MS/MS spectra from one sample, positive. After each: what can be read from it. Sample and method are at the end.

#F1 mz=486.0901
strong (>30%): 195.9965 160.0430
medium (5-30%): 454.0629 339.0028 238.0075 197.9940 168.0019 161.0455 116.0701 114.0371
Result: Ion C20H22ClFN3O6S+, likely [M+H]+ of C20H21ClFN3O6S; structure open. Likely class: Carboxylic acids and derivatives. Confidence 0.96. RT = 230 s.
Assigned peaks: 454.0629: C19H18ClFN3O5S+ | 339.0028: C19H9ClFOS+ | 160.0430: C6H10NO2S+ | 116.0701: C5H10NO2+ | 114.0371: C5H8NS+
Possible structures for C20H21ClFN3O6S [M+H]+ (probability): COC(=O)C(NC(=O)c1c(-c2c(F)cccc2Cl)noc1C)C1NC(C(=O)O)C(C)(C)S1: 49% | none of these: 51%

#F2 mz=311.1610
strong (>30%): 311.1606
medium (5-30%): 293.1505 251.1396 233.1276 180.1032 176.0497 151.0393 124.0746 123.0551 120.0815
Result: Best ion formula, uncertain: C15H23N2O5+. Confidence 0.59. RT = 171 s.
Assigned peaks: 311.1606: precursor | 293.1505: C15H21N2O4+ | 251.1396: C13H19N2O3+ | 233.1276: C13H17N2O2+ | 180.1032: C10H14NO2+ | 151.0393: C8H7O3+ | 124.0746: C7H10NO+ | 123.0551: C6H7N2O+ | 120.0815: C8H10N+

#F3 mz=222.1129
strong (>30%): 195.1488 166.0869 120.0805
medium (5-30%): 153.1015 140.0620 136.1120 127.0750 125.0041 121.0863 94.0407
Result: Ion C12H16NO3+, likely [M+H]+ of C12H15NO3; structure open. Confidence 0.91. RT = 181 s.
Assigned peaks: 166.0869: C9H12NO2+ | 140.0620: C11H8+• | 136.1120: C9H14N+ | 127.0750: C7H11O2+ | 120.0805: C8H10N+ | 94.0407: C6H6O+•
Possible structures for C12H15NO3 [M+H]+ (probability): 3-phenyl-2-(propanoylamino)propanoic acid, CCC(=O)NC(Cc1ccccc1)C(=O)O: 22% | none of these: 78%

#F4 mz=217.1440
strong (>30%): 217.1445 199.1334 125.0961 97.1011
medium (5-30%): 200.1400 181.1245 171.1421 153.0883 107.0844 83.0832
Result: The ion is C11H21O4+. Confidence 1.00. RT = 219 s.
Assigned peaks: 217.1445: precursor | 199.1334: C11H19O3+ | 125.0961: C8H13O+ | 107.0844: C8H11+ | 97.1011: C7H13+

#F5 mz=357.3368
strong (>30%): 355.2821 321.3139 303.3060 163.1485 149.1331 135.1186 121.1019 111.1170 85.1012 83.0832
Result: Ion C22H45O3+, likely [M+H]+ of C22H44O3; structure open. Likely class: Fatty Acyls. Confidence 0.96. RT = 431 s.
Assigned peaks: 321.3139: C22H41O+ | 303.3060: C22H39+ | 163.1485: C12H19+ | 149.1331: C11H17+ | 121.1019: C9H13+ | 111.1170: C8H15+ | 85.1012: C6H13+
Possible structures for C22H44O3 [M+H]+ (probability): 22-hydroxydocosanoate, O=C(O)CCCCCCCCCCCCCCCCCCCCCO: 31% | 9-hydroxydocosanoic acid, CCCCCCCCCCCCCC(O)CCCCCCCC(=O)O: 3% | none of these: 66%

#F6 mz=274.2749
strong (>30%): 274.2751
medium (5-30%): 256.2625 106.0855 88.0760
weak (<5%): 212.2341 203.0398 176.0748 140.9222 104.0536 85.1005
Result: Ion C16H36NO2+, likely [M+H]+ of C16H35NO2; structure open. Confidence 0.90. RT = 230 s.
Assigned peaks: 274.2751: precursor | 256.2625: C16H34NO+ | 106.0855: C4H12NO2+ | 88.0760: C4H10NO+ | 85.1005: C6H13+
Possible structures (probability): Lauryldiethanolamine, CCCCCCCCCCCCN(CCO)CCO as [M+H]+: 26% | Palmitic acid, CCCCCCCCCCCCCCCC(=O)O as [M+NH4]+: 6% | none of these: 68%

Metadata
Organism: Homo sapiens
Instrument: maXis
Study design: Fecal metabolomics of infants sampled at two time points, with some infants classed by rotavirus vaccine response. The design allows comparison of time points and of responders versus non-responders.
Run details: extract: ethanol extraction; material: stool; recent antibiotic use: <1 month
Study: CMI - UVA Fecal Metabolomics 10.11.2018
Tags: CMI, GNPS, Fecal, Metabolomics
